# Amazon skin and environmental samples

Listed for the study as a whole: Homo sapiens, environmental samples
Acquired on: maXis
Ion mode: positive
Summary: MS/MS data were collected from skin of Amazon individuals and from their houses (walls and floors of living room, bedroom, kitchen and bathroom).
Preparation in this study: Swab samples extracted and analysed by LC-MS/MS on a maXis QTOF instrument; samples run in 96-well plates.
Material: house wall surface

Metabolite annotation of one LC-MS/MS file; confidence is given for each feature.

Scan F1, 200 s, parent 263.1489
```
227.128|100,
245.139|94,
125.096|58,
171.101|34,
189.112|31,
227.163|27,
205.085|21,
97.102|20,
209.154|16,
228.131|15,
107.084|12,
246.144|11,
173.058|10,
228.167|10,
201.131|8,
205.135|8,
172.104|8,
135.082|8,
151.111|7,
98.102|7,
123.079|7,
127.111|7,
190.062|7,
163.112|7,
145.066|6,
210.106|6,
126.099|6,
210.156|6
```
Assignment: Ion C12H23O6+, likely [M+H]+ of C12H22O6; structure open. Class: Hydroxy acids and derivatives.
Peak assignments: 245.139 C12H21O5+ (loss of H2O); 227.128 C12H19O4+ (loss of 2 H2O); 189.112 C9H17O4+ (loss of C3H6O2); 171.101 C9H15O3+ (loss of C3H8O3); 163.112 C11H15O+ (loss of CH8O5); 151.111 C10H15O+ (loss of C2H8O5); 127.111 C8H15O+ (loss of C4H8O5); 125.096 C8H13O+ (loss of C4H10O5); 97.102 C7H13+ (loss of C5H10O6)

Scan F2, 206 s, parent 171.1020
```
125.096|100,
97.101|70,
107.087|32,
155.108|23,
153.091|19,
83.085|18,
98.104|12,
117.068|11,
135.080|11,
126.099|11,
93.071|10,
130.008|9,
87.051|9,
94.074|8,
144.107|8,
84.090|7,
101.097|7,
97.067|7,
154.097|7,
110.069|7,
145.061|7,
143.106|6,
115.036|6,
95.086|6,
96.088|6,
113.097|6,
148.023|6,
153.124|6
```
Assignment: Composition C9H15O3+; not identified further.
Ranked candidates for C9H14O3 [M+H]+: 3-butyl-3-methyloxolane-2,5-dione, CCCCC1(C)CC(=O)OC1=O: 0.05; 3,3,4,4-tetramethyloxane-2,6-dione, CC1(C)CC(=O)OC(=O)C1(C)C: 0.05; 3-methyl-3-propyloxane-2,6-dione, CCCC1(C)CCC(=O)OC1=O: 0.03; something else: 0.87
Peak assignments: 153.091 C9H13O2+ (loss of H2O); 143.106 C8H15O2+ (loss of CO); 135.080 C9H11O+ (loss of 2 H2O); 125.096 C8H13O+ (loss of CH2O2); 101.097 C6H13O+ (loss of C3H2O2); 97.101 C7H13+ (loss of C2H2O3); 95.086 C7H11+ (loss of C2H4O3); 93.071 C7H9+ (loss of C2H6O3); 83.085 C6H11+ (loss of C3H4O3)

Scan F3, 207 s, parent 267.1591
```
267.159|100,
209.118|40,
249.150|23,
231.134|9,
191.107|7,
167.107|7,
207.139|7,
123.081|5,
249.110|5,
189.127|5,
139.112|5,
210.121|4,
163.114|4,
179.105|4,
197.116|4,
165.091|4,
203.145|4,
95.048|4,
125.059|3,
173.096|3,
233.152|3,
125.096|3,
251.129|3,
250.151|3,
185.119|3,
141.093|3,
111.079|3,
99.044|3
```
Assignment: Composition C15H23O4+; not identified further.
Peak assignments: 267.159 precursor; 251.129 C14H19O4+ (loss of CH4); 249.150 C15H21O3+ (loss of H2O); 209.118 C12H17O3+ (loss of C3H6O); 207.139 C13H19O2+ (loss of C2H4O2); 191.107 C12H15O2+ (loss of C3H8O2); 189.127 C13H17O+ (loss of C2H6O3); 173.096 C12H13O+ (loss of C3H10O3); 167.107 C10H15O2+ (loss of C5H8O2); 165.091 C10H13O2+ (loss of C5H10O2); 139.112 C9H15O+ (loss of C6H8O3); 125.096 C8H13O+ (loss of C7H10O3); 125.059 C7H9O2+ (loss of C8H14O2); 123.081 C8H11O+ (loss of C7H12O3); 99.044 C5H7O2+ (loss of C10H16O2)

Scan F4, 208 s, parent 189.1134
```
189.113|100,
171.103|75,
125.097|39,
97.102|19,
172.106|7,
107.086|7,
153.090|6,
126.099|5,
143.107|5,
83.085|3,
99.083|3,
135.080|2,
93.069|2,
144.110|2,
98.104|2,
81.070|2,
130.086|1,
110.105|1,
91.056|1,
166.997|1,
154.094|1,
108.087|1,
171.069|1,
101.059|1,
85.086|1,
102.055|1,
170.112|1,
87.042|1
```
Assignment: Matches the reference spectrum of Azelaic acid. Formula C9H16O4, ion [M+H]+, structure O=C(O)CCCCCCCC(=O)O. Compound class: Fatty Acyls.
Peak assignments: 189.113 precursor; 153.090 C9H13O2+ (loss of 2 H2O); 143.107 C8H15O2+ (loss of CH2O2); 135.080 C9H11O+ (loss of 3 H2O); 125.097 C8H13O+ (loss of CH2O2 + H2O); 107.086 C8H11+ (loss of CH6O4); 97.102 C7H13+ (loss of C2H4O4); 93.069 C7H9+ (loss of C2H8O4); 83.085 C6H11+ (loss of C3H6O4)

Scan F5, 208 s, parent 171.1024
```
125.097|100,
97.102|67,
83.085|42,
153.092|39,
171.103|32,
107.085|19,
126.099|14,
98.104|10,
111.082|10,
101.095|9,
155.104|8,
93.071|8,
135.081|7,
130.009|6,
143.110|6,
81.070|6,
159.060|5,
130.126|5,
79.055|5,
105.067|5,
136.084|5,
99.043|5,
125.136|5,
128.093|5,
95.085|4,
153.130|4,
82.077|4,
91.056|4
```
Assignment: Composition C9H15O3+; not identified further.
Ranked candidates for C9H14O3 [M+H]+: 3-butyl-3-methyloxolane-2,5-dione, CCCCC1(C)CC(=O)OC1=O: 0.06; 4-butyloxane-2,6-dione, CCCCC1CC(=O)OC(=O)C1: 0.04; something else: 0.90
Peak assignments: 171.103 precursor; 153.092 C9H13O2+ (loss of H2O); 135.081 C9H11O+ (loss of 2 H2O); 125.097 C8H13O+ (loss of CH2O2); 107.085 C8H11+ (loss of CH2O2 + H2O); 101.095 C6H13O+ (loss of C3H2O2); 99.043 C5H7O2+ (loss of C4H8O); 95.085 C7H11+ (loss of C2H4O3); 93.071 C7H9+ (loss of C2H6O3); 83.085 C6H11+ (loss of C3H4O3); 81.070 C6H9+ (loss of C3H6O3); 79.055 C6H7+ (loss of C3H8O3)

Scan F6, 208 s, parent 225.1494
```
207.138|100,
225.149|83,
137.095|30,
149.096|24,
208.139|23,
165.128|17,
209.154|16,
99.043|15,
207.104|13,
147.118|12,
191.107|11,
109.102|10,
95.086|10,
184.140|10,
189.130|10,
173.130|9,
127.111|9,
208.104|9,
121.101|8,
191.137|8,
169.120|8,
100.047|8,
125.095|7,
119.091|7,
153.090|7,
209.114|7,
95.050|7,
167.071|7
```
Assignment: Composition C13H21O3+; not identified further.
Peak assignments: 225.149 precursor; 207.138 C13H19O2+ (loss of H2O); 191.107 C12H15O2+ (loss of CH6O); 167.071 C9H11O3+ (loss of C4H10); 165.128 C11H17O+ (loss of C2H4O2); 149.096 C10H13O+ (loss of C3H8O2); 137.095 C9H13O+ (loss of C4H8O2); 127.111 C8H15O+ (loss of C5H6O2); 125.095 C8H13O+ (loss of C5H8O2); 121.101 C9H13+ (loss of C4H8O3); 109.102 C8H13+ (loss of C5H8O3); 99.043 C5H7O2+ (loss of C8H14O); 95.086 C7H11+ (loss of C6H10O3)

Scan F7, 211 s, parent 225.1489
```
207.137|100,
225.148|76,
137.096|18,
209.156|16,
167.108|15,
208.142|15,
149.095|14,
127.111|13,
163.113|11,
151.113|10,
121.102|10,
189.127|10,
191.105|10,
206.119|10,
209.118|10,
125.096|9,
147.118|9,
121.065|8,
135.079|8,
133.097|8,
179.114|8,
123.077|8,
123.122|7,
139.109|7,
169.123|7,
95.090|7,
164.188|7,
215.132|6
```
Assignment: Composition C13H21O3+; not identified further.
Peak assignments: 225.148 precursor; 209.118 C12H17O3+ (loss of CH4); 207.137 C13H19O2+ (loss of H2O); 189.127 C13H17O+ (loss of 2 H2O); 169.123 C10H17O2+ (loss of C3H4O); 167.108 C10H15O2+ (loss of C3H6O); 149.095 C10H13O+ (loss of C3H8O2); 147.118 C11H15+ (loss of C2H6O3); 137.096 C9H13O+ (loss of C4H8O2); 135.079 C9H11O+ (loss of C4H10O2); 127.111 C8H15O+ (loss of C5H6O2); 125.096 C8H13O+ (loss of C5H8O2); 121.102 C9H13+ (loss of C4H8O3); 121.065 C8H9O+ (loss of C5H12O2)

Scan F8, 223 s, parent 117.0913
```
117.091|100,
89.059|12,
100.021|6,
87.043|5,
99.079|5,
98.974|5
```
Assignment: Ion C6H13O2+, likely [M+H]+ of C6H12O2; structure open.
Ranked candidates for C6H12O2 [M+H]+: Butyl acetate, CCCCOC(C)=O: 0.30; ethyl butanoate, CCCC(=O)OCC: 0.11; Ethyl isobutyrate, CCOC(=O)C(C)C: 0.09; 2-methyl-1,4-dioxepane, CC1COCCCO1: 0.04; something else: 0.46
Peak assignments: 117.091 precursor; 89.059 C4H9O2+ (loss of C2H4); 87.043 C4H7O2+ (loss of C2H6)

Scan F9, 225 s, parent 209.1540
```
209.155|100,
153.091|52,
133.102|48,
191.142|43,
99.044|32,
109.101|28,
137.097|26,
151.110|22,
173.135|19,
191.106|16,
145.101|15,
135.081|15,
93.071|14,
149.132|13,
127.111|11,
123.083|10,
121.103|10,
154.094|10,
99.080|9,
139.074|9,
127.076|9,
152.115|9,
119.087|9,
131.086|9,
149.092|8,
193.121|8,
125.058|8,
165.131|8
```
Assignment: Composition C13H21O2+; not identified further.
Peak assignments: 209.155 precursor; 191.142 C13H19O+ (loss of H2O); 153.091 C9H13O2+ (loss of C4H8); 149.132 C11H17+ (loss of C2H4O2); 145.101 C11H13+ (loss of C2H8O2); 137.097 C9H13O+ (loss of C4H8O); 135.081 C9H11O+ (loss of C4H10O); 133.102 C10H13+ (loss of C3H8O2); 131.086 C10H11+ (loss of C3H10O2); 127.111 C8H15O+ (loss of C5H6O); 127.076 C7H11O2+ (loss of C6H10); 109.101 C8H13+ (loss of C5H8O2); 99.080 C6H11O+ (loss of C7H10O); 99.044 C5H7O2+ (loss of C8H14)

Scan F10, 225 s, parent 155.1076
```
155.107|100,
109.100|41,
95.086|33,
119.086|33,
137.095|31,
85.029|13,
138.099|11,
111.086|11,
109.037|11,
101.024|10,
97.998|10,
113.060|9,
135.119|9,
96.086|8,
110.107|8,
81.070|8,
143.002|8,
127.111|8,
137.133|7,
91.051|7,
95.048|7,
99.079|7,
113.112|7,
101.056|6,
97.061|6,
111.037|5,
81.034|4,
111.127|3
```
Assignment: Ion C9H15O2+, likely [M+H]+ of C9H14O2; structure open. Class: Lactones.
Ranked candidates for C9H14O2 [M+H]+: Octahydrocoumarin, trans-(-)-, O=C1CCC2CCCCC2O1: 0.33; 5-pent-1-enyloxolan-2-one, CCCC=CC1CCC(=O)O1: 0.18; 5-(3-methylbut-1-enyl)oxolan-2-one, CC(C)C=CC1CCC(=O)O1: 0.05; 5-(2,2-dimethylcyclopropyl)oxolan-2-one, CC1(C)CC1C1CCC(=O)O1: 0.03; something else: 0.41
Peak assignments: 155.107 precursor; 137.095 C9H13O+ (loss of H2O); 127.111 C8H15O+ (loss of CO); 119.086 C9H11+ (loss of 2 H2O); 113.060 C6H9O2+ (loss of C3H6); 109.100 C8H13+ (loss of CH2O2); 95.086 C7H11+ (loss of C2H4O2); 95.048 C6H7O+ (loss of C3H8O); 85.029 C4H5O2+ (loss of C5H10); 81.070 C6H9+ (loss of C3H6O2); 81.034 C5H5O+ (loss of C4H10O)

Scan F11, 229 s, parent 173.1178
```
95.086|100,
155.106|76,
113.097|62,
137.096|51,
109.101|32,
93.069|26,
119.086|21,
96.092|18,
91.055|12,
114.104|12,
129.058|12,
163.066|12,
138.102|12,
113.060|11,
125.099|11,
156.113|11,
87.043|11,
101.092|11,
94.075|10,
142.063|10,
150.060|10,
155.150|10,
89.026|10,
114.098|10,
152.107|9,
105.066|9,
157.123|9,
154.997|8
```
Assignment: Composition C9H17O3+; not identified further.
Peak assignments: 155.106 C9H15O2+ (loss of H2O); 137.096 C9H13O+ (loss of 2 H2O); 119.086 C9H11+ (loss of 3 H2O); 113.097 C7H13O+ (loss of C2H4O2); 113.060 C6H9O2+ (loss of C3H8O); 109.101 C8H13+ (loss of CH2O2 + H2O); 95.086 C7H11+ (loss of C2H6O3); 93.069 C7H9+ (loss of C2H8O3); 91.055 C7H7+ (loss of C2H10O3); 87.043 C4H7O2+ (loss of C5H10O)

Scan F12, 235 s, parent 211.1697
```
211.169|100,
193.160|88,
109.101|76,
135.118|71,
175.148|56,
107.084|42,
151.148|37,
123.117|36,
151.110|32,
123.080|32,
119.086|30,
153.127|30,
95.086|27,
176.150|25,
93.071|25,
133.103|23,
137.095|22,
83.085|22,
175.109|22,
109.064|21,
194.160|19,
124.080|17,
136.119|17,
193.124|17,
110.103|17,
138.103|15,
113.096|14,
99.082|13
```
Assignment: Composition C13H23O2+; not identified further.
Peak assignments: 211.169 precursor; 193.160 C13H21O+ (loss of H2O); 175.148 C13H19+ (loss of 2 H2O); 153.127 C10H17O+ (loss of C3H6O); 151.148 C11H19+ (loss of C2H4O2); 135.118 C10H15+ (loss of C3H8O2); 123.117 C9H15+ (loss of C4H8O2); 123.080 C8H11O+ (loss of C5H12O); 113.096 C7H13O+ (loss of C6H10O); 109.101 C8H13+ (loss of C5H10O2); 109.064 C7H9O+ (loss of C6H14O); 95.086 C7H11+ (loss of C6H12O2); 93.071 C7H9+ (loss of C6H14O2); 83.085 C6H11+ (loss of C7H12O2)

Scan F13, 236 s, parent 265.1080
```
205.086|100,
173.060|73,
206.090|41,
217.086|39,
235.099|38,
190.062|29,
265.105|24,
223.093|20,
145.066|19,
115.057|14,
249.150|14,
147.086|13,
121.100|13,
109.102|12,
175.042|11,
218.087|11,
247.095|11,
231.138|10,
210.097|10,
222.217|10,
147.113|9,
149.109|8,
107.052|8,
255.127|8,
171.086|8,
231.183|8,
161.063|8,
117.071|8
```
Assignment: Composition C14H17O5+; not identified further.
Ranked candidates for C14H16O5 [M+H]+: COC(=O)C1=C(O)CCc2c1ccc(OC)c2OC: 0.06; COC(=O)C12C=CC(=O)C3(OC)OCC(C=CC1)C23: 0.05; something else: 0.89
Peak assignments: 265.105 precursor; 247.095 C14H15O4+ (loss of H2O); 217.086 C13H13O3+ (loss of CH4O2); 205.086 C12H13O3+ (loss of C2H4O2); 190.062 C11H10O3+•; 173.060 C11H9O2+ (loss of C3H8O3); 117.071 C9H9+ (loss of C5H8O5); 109.102 C8H13+ (loss of C6H4O5)

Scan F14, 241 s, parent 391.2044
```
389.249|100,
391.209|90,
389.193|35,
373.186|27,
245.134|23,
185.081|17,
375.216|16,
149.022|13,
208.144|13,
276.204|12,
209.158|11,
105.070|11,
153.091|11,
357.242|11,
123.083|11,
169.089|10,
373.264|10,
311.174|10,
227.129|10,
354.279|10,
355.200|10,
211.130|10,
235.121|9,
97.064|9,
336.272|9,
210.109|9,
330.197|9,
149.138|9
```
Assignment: Not annotated.

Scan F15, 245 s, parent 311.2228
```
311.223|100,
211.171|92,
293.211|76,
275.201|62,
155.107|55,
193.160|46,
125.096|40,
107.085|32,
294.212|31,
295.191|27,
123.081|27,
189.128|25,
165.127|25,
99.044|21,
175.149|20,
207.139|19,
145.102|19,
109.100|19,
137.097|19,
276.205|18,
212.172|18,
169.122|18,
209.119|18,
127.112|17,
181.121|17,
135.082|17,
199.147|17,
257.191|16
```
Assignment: Composition C18H31O4+; not identified further.
Peak assignments: 311.223 precursor; 295.191 C17H27O4+ (loss of CH4); 293.211 C18H29O3+ (loss of H2O); 275.201 C18H27O2+ (loss of 2 H2O); 257.191 C18H25O+ (loss of 3 H2O); 211.171 C13H23O2+ (loss of C5H8O2); 209.119 C12H17O3+ (loss of C6H14O); 207.139 C13H19O2+ (loss of C5H12O2); 199.147 C15H19+ (loss of C3H12O4); 193.160 C13H21O+ (loss of C5H10O3); 181.121 C11H17O2+ (loss of C7H14O2); 175.149 C13H19+ (loss of C5H12O4); 169.122 C10H17O2+ (loss of C8H14O2); 165.127 C11H17O+ (loss of C7H14O3); 155.107 C9H15O2+ (loss of C9H16O2); 145.102 C11H13+ (loss of C7H18O4); 137.097 C9H13O+ (loss of C9H18O3); 127.112 C8H15O+ (loss of C10H16O3); 125.096 C8H13O+ (loss of C10H18O3); 123.081 C8H11O+ (loss of C10H20O3); 107.085 C8H11+; 99.044 C5H7O2+

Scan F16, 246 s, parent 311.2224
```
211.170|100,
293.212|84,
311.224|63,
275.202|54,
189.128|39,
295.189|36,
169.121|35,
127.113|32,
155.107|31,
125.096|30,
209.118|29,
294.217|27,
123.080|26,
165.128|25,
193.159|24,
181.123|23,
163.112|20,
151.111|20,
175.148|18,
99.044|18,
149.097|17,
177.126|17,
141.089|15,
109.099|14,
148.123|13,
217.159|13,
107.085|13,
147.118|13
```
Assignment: Composition C18H31O4+; not identified further.
Peak assignments: 311.224 precursor; 295.189 C17H27O4+ (loss of CH4); 293.212 C18H29O3+ (loss of H2O); 275.202 C18H27O2+ (loss of 2 H2O); 217.159 C15H21O+ (loss of C3H10O3); 211.170 C13H23O2+ (loss of C5H8O2); 209.118 C12H17O3+ (loss of C6H14O); 193.159 C13H21O+ (loss of C5H10O3); 181.123 C11H17O2+ (loss of C7H14O2); 177.126 C12H17O+ (loss of C6H14O3); 175.148 C13H19+ (loss of C5H12O4); 165.128 C11H17O+ (loss of C7H14O3); 163.112 C11H15O+ (loss of C7H16O3); 155.107 C9H15O2+ (loss of C9H16O2); 149.097 C10H13O+ (loss of C8H18O3); 147.118 C11H15+ (loss of C7H16O4); 127.113 C8H15O+ (loss of C10H16O3); 125.096 C8H13O+ (loss of C10H18O3); 123.080 C8H11O+ (loss of C10H20O3); 107.085 C8H11+; 99.044 C5H7O2+

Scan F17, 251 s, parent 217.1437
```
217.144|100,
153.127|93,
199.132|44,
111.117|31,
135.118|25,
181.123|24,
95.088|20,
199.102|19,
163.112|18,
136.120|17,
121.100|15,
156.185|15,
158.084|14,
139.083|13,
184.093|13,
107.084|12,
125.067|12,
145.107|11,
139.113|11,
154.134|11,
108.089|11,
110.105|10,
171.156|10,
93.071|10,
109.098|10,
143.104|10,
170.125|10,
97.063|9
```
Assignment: Composition C11H21O4+; not identified further.
Peak assignments: 217.144 precursor; 199.132 C11H19O3+ (loss of H2O); 181.123 C11H17O2+ (loss of 2 H2O); 163.112 C11H15O+ (loss of 3 H2O); 153.127 C10H17O+ (loss of CH2O2 + H2O); 135.118 C10H15+ (loss of CH6O4); 111.117 C8H15+ (loss of C3H6O4)

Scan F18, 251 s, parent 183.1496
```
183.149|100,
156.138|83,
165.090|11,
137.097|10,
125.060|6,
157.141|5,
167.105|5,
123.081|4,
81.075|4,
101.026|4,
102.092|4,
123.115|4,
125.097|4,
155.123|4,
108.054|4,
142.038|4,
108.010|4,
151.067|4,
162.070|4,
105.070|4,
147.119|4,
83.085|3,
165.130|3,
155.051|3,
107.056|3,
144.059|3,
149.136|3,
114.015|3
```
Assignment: Ion C10H19N2O+, likely [M+H]+ of C10H18N2O; structure open.
Peak assignments: 183.149 precursor; 156.138 C9H18NO+ (loss of HCN); 125.097 C8H13O+ (loss of C2H6N2); 123.081 C8H11O+ (loss of C2H8N2); 105.070 C8H9+ (loss of C2H10N2O); 102.092 C5H12NO+ (loss of C5H7N); 83.085 C6H11+ (loss of C4H8N2O)

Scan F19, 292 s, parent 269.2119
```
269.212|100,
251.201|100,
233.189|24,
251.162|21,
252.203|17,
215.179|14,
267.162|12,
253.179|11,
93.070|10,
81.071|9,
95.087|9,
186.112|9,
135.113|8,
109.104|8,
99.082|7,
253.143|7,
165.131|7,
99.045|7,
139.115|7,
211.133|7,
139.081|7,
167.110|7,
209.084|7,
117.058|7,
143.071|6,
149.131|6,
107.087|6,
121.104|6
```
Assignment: Composition C16H29O3+; not identified further.
Peak assignments: 269.212 precursor; 253.179 C15H25O3+ (loss of CH4); 251.201 C16H27O2+ (loss of H2O); 233.189 C16H25O+ (loss of 2 H2O); 215.179 C16H23+ (loss of 3 H2O); 211.133 C12H19O3+ (loss of C4H10); 143.071 C7H11O3+ (loss of C9H18); 93.070 C7H9+ (loss of C9H20O3); 81.071 C6H9+ (loss of C10H20O3)

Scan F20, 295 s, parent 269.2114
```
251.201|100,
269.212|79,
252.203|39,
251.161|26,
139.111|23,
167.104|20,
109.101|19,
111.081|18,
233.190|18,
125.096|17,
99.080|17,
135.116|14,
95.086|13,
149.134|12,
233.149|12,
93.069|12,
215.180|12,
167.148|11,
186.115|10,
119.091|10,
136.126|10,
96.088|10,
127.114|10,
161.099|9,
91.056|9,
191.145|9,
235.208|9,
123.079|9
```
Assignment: Composition C16H29O3+; not identified further.
Peak assignments: 269.212 precursor; 251.201 C16H27O2+ (loss of H2O); 233.190 C16H25O+ (loss of 2 H2O); 215.180 C16H23+ (loss of 3 H2O); 135.116 C10H15+ (loss of C6H14O3); 125.096 C8H13O+ (loss of C8H16O2); 111.081 C7H11O+ (loss of C9H18O2); 109.101 C8H13+ (loss of C8H16O3); 99.080 C6H11O+ (loss of C10H18O2); 95.086 C7H11+ (loss of C9H18O3); 93.069 C7H9+ (loss of C9H20O3)

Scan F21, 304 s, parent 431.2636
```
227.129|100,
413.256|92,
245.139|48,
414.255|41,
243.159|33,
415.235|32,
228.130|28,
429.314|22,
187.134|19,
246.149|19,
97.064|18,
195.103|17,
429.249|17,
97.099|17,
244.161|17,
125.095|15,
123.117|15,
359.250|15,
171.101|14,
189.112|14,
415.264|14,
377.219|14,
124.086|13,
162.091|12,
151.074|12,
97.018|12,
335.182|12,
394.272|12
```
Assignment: C22H39O8+ fits the precursor and fragments; [M+H]+ of C22H38O8. Structure not assigned.
Peak assignments: 415.235 C21H35O8+ (loss of CH4); 413.256 C22H37O7+ (loss of H2O); 377.219 C18H33O8+ (loss of C4H6); 245.139 C12H21O5+ (loss of C10H18O3); 243.159 C13H23O4+ (loss of C9H16O4); 227.129 C12H19O4+; 195.103 C11H15O3+; 189.112 C9H17O4+; 187.134 C10H19O3+; 171.101 C9H15O3+; 151.074 C9H11O2+; 123.117 C9H15+

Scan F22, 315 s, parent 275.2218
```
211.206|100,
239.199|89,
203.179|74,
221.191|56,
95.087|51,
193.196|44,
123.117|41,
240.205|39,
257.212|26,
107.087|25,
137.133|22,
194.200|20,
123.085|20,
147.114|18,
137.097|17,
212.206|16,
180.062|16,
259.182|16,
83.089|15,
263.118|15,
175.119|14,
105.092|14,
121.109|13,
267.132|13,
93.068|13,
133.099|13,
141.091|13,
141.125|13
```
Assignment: Composition C15H31O4+; not identified further.
Peak assignments: 257.212 C15H29O3+ (loss of H2O); 239.199 C15H27O2+ (loss of 2 H2O); 221.191 C15H25O+ (loss of 3 H2O); 211.206 C14H27O+ (loss of CH2O2 + H2O); 203.179 C15H23+ (loss of H8O4); 193.196 C14H25+ (loss of CH6O4); 141.091 C8H13O2+ (loss of C7H18O2); 137.133 C10H17+ (loss of C5H14O4); 123.117 C9H15+ (loss of C6H16O4); 107.087 C8H11+ (loss of C7H20O4)
